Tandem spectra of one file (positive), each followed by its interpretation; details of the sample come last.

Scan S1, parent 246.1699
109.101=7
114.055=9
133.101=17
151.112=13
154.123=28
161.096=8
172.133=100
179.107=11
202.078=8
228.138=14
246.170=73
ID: Composition C12H24NO4+; not identified further. Estimated probability 0.99. Retention time: 3.7 min.
Annotated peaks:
- 246.170 C12H24NO4+ (precursor)
- 179.107 C11H15O2+
- 172.133 C9H18NO2+
- 161.096 C11H13O+
- 154.123 C9H16NO+
- 151.112 C10H15O+
- 133.101 C10H13+
- 114.055 C5H8NO2+
- 109.101 C8H13+

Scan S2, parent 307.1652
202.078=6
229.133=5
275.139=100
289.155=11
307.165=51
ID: Ion C16H23N2O4+, likely [M+H]+ of C16H22N2O4; structure open. Estimated probability 0.76. Retention time: 3.7 min.
Annotated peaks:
- 307.165 C16H23N2O4+ (precursor)
- 289.155 C16H21N2O3+
- 275.139 C15H19N2O3+
- 229.133 C14H17N2O+

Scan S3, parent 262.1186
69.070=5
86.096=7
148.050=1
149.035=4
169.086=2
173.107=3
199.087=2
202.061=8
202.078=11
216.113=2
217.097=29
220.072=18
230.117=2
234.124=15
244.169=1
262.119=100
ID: Neutral formula C13H15N3O3 ([M+H]+); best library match Imazapyr, SMILES CC(C)C1(C)N=C(c2ncccc2C(=O)O)NC1=O. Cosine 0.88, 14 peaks. Retention time: 3.7 min.
Annotated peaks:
- 262.119 C13H16N3O3+ (precursor)
- 234.124 C12H16N3O2+
- 220.072 C10H10N3O3+
- 217.097 C12H13N2O2+
- 216.113 C12H14N3O+
- 202.061 C10H8N3O2+
- 199.087 C12H11N2O+
- 173.107 C11H13N2+
- 149.035 C7H5N2O2+
- 148.050 C7H6N3O+
- 86.096 C5H12N+
- 69.070 C5H9+

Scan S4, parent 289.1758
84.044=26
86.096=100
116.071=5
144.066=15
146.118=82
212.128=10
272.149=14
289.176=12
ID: Ion C13H25N2O5+, likely [M+H]+ of C13H24N2O5; structure open. Class: Carboxylic acids and derivatives. Estimated probability 1.00. Retention time: 3.9 min.
Ranked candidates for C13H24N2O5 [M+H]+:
- 13% COC(=O)C(N)CCC(=O)NC(CC(C)C)C(=O)OC (in silico)
- 87% not listed
Annotated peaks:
- 289.176 C13H25N2O5+ (precursor)
- 272.149 C13H22NO5+
- 212.128 C11H18NO3+
- 146.118 C7H16NO2+
- 144.066 C6H10NO3+
- 116.071 C5H10NO2+
- 86.096 C5H12N+
- 84.044 C4H6NO+

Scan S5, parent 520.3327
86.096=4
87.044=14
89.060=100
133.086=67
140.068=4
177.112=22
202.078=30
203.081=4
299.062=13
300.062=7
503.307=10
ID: undecaethylene glycol, OCCOCCOCCOCCOCCOCCOCCOCCOCCOCCOCCO; C22H46O12, [M+NH4]+. No standard was run. Class: Organooxygen compounds. Estimated probability 0.92. Retention time: 3.8 min.
Ranked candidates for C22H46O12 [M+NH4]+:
- 92% undecaethylene glycol, OCCOCCOCCOCCOCCOCCOCCOCCOCCOCCOCCO
- 8% not listed
Annotated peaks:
- 503.307 C22H47O12+
- 177.112 C8H17O4+ from *CCOCCOCCOCCO
- 133.086 C6H13O3+ from *CCOCCOCCO
- 89.060 C4H9O2+ from *CCOCCO
- 87.044 C4H7O2+

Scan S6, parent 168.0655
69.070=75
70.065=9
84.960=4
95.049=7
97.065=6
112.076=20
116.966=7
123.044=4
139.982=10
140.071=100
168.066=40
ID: Composition C8H10NO3+; not identified further. Estimated probability 0.99. Retention time: 3.6 min.
Annotated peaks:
- 168.066 C8H10NO3+ (precursor)
- 140.071 C7H10NO2+
- 123.044 C7H7O2+
- 112.076 C6H10NO+
- 97.065 C6H9O+
- 95.049 C6H7O+
- 70.065 C4H8N+
- 69.070 C5H9+

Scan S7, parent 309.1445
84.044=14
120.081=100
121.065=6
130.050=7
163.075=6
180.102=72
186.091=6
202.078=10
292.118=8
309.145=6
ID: Ion C15H21N2O5+, likely [M+H]+ of C15H20N2O5; structure open. Class: Carboxylic acids and derivatives. Estimated probability 1.00. Retention time: 3.8 min.
Ranked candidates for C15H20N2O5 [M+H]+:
- 23% COC(=O)C(Cc1ccccc1)NC(=O)CCC(N)C(=O)O (in silico)
- 77% not listed
Annotated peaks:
- 309.145 C15H21N2O5+ (precursor)
- 292.118 C15H18NO5+
- 186.091 C12H12NO+
- 180.102 C10H14NO2+
- 163.075 C10H11O2+
- 130.050 C5H8NO3+
- 121.065 C8H9O+
- 120.081 C8H10N+
- 84.044 C4H6NO+

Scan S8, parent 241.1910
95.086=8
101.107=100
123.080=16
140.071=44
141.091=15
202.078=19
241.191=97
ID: Composition C13H25N2O2+; not identified further. Estimated probability 0.96. Retention time: 3.9 min.
Annotated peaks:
- 241.191 C13H25N2O2+ (precursor)
- 141.091 C8H13O2+
- 140.071 C7H10NO2+
- 101.107 C5H13N2+
- 95.086 C7H11+

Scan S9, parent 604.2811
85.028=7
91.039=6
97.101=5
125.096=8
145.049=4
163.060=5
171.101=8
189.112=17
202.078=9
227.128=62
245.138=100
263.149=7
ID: Ion C24H46NO16+, likely [M+NH4]+ of C24H42O16; structure open. Estimated probability 0.99. Retention time: 3.7 min.
Annotated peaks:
- 263.149 C12H23O6+
- 245.138 C12H21O5+
- 227.128 C12H19O4+
- 189.112 C9H17O4+
- 171.101 C9H15O3+
- 163.060 C6H11O5+
- 145.049 C6H9O4+
- 97.101 C7H13+
- 91.039 C3H7O3+
- 85.028 C4H5O2+

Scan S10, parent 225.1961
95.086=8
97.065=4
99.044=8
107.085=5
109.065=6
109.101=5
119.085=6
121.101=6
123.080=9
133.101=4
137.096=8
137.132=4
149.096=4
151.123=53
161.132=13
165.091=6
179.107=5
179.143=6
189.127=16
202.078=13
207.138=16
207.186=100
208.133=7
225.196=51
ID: Ion C13H25N2O+, likely [M+H]+ of C13H24N2O; structure open. Estimated probability 0.82. Retention time: 3.8 min.
Annotated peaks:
- 225.196 C13H25N2O+ (precursor)
- 207.186 C13H23N2+
- 179.143 C12H19O+
- 161.132 C12H17+
- 151.123 C9H15N2+
- 137.132 C10H17+
- 133.101 C10H13+
- 119.085 C9H11+
- 109.101 C8H13+
- 109.065 C7H9O+
- 107.085 C8H11+
- 97.065 C6H9O+
- 95.086 C7H11+

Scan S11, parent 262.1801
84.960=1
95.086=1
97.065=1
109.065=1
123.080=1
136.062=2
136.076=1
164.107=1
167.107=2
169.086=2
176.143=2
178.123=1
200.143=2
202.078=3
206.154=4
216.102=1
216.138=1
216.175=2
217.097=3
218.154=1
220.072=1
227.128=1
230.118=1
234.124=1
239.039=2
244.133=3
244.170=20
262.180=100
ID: Composition C16H24NO2+; not identified further. Estimated probability 0.96. Retention time: 4.0 min.
Annotated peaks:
- 262.180 C16H24NO2+ (precursor)
- 244.170 C16H22NO+
- 218.154 C14H20NO+
- 216.175 C15H22N+
- 216.138 C14H18NO+
- 206.154 C13H20NO+
- 200.143 C14H18N+
- 178.123 C11H16NO+
- 176.143 C12H18N+
- 167.107 C10H15O2+
- 164.107 C10H14NO+
- 136.076 C8H10NO+
- 109.065 C7H9O+
- 97.065 C6H9O+
- 95.086 C7H11+

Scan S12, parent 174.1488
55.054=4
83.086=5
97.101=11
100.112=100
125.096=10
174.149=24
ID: Ion C9H20NO2+, likely [M+H]+ of C9H19NO2; structure open. Estimated probability 0.98. Retention time: 3.8 min.
Annotated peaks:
- 174.149 C9H20NO2+ (precursor)
- 100.112 C6H14N+
- 97.101 C7H13+
- 83.086 C6H11+
- 55.054 C4H7+

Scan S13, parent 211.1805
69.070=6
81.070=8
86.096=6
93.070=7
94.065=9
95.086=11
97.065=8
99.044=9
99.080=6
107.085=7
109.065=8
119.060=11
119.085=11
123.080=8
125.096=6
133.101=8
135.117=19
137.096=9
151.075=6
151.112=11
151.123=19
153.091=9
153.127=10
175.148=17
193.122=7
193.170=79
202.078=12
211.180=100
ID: Tentative composition C12H23N2O+. Estimated probability 0.79. Retention time: 3.8 min.
Annotated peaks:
- 211.180 C12H23N2O+ (precursor)
- 193.170 C12H21N2+
- 153.127 C10H17O+
- 151.123 C9H15N2+
- 151.112 C10H15O+
- 135.117 C10H15+
- 133.101 C10H13+
- 119.085 C9H11+
- 109.065 C7H9O+
- 107.085 C8H11+
- 99.080 C6H11O+
- 97.065 C6H9O+
- 95.086 C7H11+
- 94.065 C6H8N+
- 93.070 C7H9+
- 86.096 C5H12N+
- 81.070 C6H9+
- 69.070 C5H9+

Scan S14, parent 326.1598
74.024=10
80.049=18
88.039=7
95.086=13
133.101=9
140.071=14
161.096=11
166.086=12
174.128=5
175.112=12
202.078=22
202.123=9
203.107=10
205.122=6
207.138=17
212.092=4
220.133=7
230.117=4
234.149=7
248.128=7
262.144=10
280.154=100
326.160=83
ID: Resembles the [M+H]+ spectrum of 3-Pyrrolidineacetic acid, 2-carboxy-4-[(1Z,3E,5R)-5-carboxy-1-methyl-1,3-hexadien-1-yl]-, (2S,3S,4S)- (CC(=CC=CC(C)C(=O)O)C1CNC(C(=O)O)C1CC(=O)O, m/z 312.1442); the precursor differs by +CH2. That gives C16H23NO6 ([M+H]+). Likely change: one more CH2 (methylated form or homolog). The link is tentative. Retention time: 3.8 min.
Annotated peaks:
- 326.160 C16H24NO6+ (precursor)
- 280.154 C15H22NO4+
- 262.144 C15H20NO3+
- 248.128 C14H18NO3+
- 234.149 C14H20NO2+
- 230.117 C14H16NO2+
- 220.133 C13H18NO2+
- 212.092 C10H14NO4+
- 207.138 C13H19O2+
- 205.122 C13H17O2+
- 203.107 C13H15O2+
- 202.123 C13H16NO+
- 175.112 C12H15O+
- 174.128 C12H16N+
- 166.086 C9H12NO2+
- 161.096 C11H13O+
- 140.071 C7H10NO2+
- 133.101 C10H13+
- 95.086 C7H11+
- 88.039 C3H6NO2+
- 80.049 C5H6N+

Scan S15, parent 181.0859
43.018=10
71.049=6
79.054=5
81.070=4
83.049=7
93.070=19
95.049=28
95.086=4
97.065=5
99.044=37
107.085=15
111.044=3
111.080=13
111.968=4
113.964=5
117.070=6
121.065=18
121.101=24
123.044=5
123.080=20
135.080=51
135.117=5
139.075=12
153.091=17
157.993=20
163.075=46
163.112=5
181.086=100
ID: Composition C10H13O3+; not identified further. Estimated probability 1.00. Retention time: 3.6 min.
Annotated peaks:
- 181.086 C10H13O3+ (precursor)
- 163.075 C10H11O2+
- 153.091 C9H13O2+
- 139.075 C8H11O2+
- 135.080 C9H11O+
- 123.044 C7H7O2+
- 121.065 C8H9O+
- 117.070 C9H9+
- 111.080 C7H11O+
- 111.044 C6H7O2+
- 107.085 C8H11+
- 99.044 C5H7O2+
- 97.065 C6H9O+
- 95.086 C7H11+
- 95.049 C6H7O+
- 93.070 C7H9+
- 83.049 C5H7O+
- 81.070 C6H9+
- 79.054 C6H7+
- 71.049 C4H7O+
- 43.018 C2H3O+

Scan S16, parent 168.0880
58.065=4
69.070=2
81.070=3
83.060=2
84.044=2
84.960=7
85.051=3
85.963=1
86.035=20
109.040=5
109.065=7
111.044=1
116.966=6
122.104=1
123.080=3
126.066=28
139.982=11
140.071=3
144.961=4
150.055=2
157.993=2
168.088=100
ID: Ion C6H10N5O+, likely [M+H]+ of C6H9N5O; structure open. Class: Triazines. Estimated probability 0.92. Retention time: 4.0 min.
Ranked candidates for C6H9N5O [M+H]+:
- 26% n-cyclopropylammeline, Nc1nc(O)nc(NC2CC2)n1
- 74% not listed
Annotated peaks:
- 168.088 C6H10N5O+ (precursor)
- 126.066 C5H8N3O+
- 109.040 C5H5N2O+
- 84.044 C4H6NO+
- 83.060 C4H7N2+
- 58.065 C3H8N+

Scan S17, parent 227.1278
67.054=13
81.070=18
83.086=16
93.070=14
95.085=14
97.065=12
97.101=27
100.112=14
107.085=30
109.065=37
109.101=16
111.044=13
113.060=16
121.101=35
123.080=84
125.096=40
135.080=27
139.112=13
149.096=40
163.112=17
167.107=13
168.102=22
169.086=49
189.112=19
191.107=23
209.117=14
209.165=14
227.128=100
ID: Formula only (level 4): ion C12H19O4+; adduct uncertain. Retention time: 3.7 min.
Annotated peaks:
- 227.128 C12H19O4+ (precursor)
- 209.117 C12H17O3+
- 191.107 C12H15O2+
- 189.112 C9H17O4+
- 169.086 C9H13O3+
- 167.107 C10H15O2+
- 163.112 C11H15O+
- 149.096 C10H13O+
- 139.112 C9H15O+
- 135.080 C9H11O+
- 113.060 C6H9O2+
- 111.044 C6H7O2+
- 109.101 C8H13+
- 109.065 C7H9O+
- 107.085 C8H11+
- 97.101 C7H13+
- 97.065 C6H9O+
- 95.085 C7H11+
- 93.070 C7H9+
- 83.086 C6H11+
- 81.070 C6H9+
- 67.054 C5H7+

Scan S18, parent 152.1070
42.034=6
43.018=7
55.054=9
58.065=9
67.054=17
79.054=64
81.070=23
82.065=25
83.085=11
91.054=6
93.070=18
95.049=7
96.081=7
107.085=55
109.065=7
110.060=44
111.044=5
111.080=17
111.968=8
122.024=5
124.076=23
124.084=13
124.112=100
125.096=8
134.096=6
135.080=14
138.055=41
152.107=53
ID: Composition C9H14NO+; not identified further. Estimated probability 0.99. Retention time: 3.8 min.
Annotated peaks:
- 152.107 C9H14NO+ (precursor)
- 135.080 C9H11O+
- 134.096 C9H12N+
- 124.112 C8H14N+
- 124.076 C7H10NO+
- 111.080 C7H11O+
- 110.060 C6H8NO+
- 109.065 C7H9O+
- 107.085 C8H11+
- 96.081 C6H10N+
- 95.049 C6H7O+
- 93.070 C7H9+
- 91.054 C7H7+
- 83.085 C6H11+
- 82.065 C5H8N+
- 81.070 C6H9+
- 79.054 C6H7+
- 67.054 C5H7+
- 58.065 C3H8N+
- 55.054 C4H7+
- 43.018 C2H3O+
- 42.034 C2H4N+

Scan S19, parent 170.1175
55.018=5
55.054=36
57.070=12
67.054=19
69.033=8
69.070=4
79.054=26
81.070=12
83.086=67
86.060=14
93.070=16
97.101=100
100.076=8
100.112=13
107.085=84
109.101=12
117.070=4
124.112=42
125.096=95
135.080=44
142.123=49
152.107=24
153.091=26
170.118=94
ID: Composition C9H16NO2+; not identified further. Estimated probability 1.00. Retention time: 3.7 min.
Annotated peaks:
- 170.118 C9H16NO2+ (precursor)
- 153.091 C9H13O2+
- 152.107 C9H14NO+
- 142.123 C8H16NO+
- 135.080 C9H11O+
- 124.112 C8H14N+
- 117.070 C9H9+
- 109.101 C8H13+
- 107.085 C8H11+
- 100.112 C6H14N+
- 100.076 C5H10NO+
- 97.101 C7H13+
- 93.070 C7H9+
- 86.060 C4H8NO+
- 83.086 C6H11+
- 81.070 C6H9+
- 79.054 C6H7+
- 69.070 C5H9+
- 69.033 C4H5O+
- 67.054 C5H7+
- 57.070 C4H9+
- 55.054 C4H7+
- 55.018 C3H3O+

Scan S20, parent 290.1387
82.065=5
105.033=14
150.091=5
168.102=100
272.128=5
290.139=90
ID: Putatively Benzoylecgonine (C16H19NO4, [M+H]+): O(C(=O)c1ccccc1)C1CC2CCC(C1C(=O)O)N2C No standard was run, so an isomer is possible. Class: Benzene and substituted derivatives. Retention time: 3.7 min.
Annotated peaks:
- 290.139 C16H20NO4+ (precursor)
- 272.128 C16H18NO3+
- 168.102 C9H14NO2+ from *C1CC2CCC(C1C(=O)O)N2C
- 150.091 C9H12NO+
- 105.033 C7H5O+ benzoyl
- 82.065 C5H8N+

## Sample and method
Source given for the study: environmental samples
Study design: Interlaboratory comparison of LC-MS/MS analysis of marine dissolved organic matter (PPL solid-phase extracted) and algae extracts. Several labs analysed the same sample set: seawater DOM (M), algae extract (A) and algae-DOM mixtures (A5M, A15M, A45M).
Method: laboratory 19
Extract: PPL solid-phase extraction
Material: algae extract
Project: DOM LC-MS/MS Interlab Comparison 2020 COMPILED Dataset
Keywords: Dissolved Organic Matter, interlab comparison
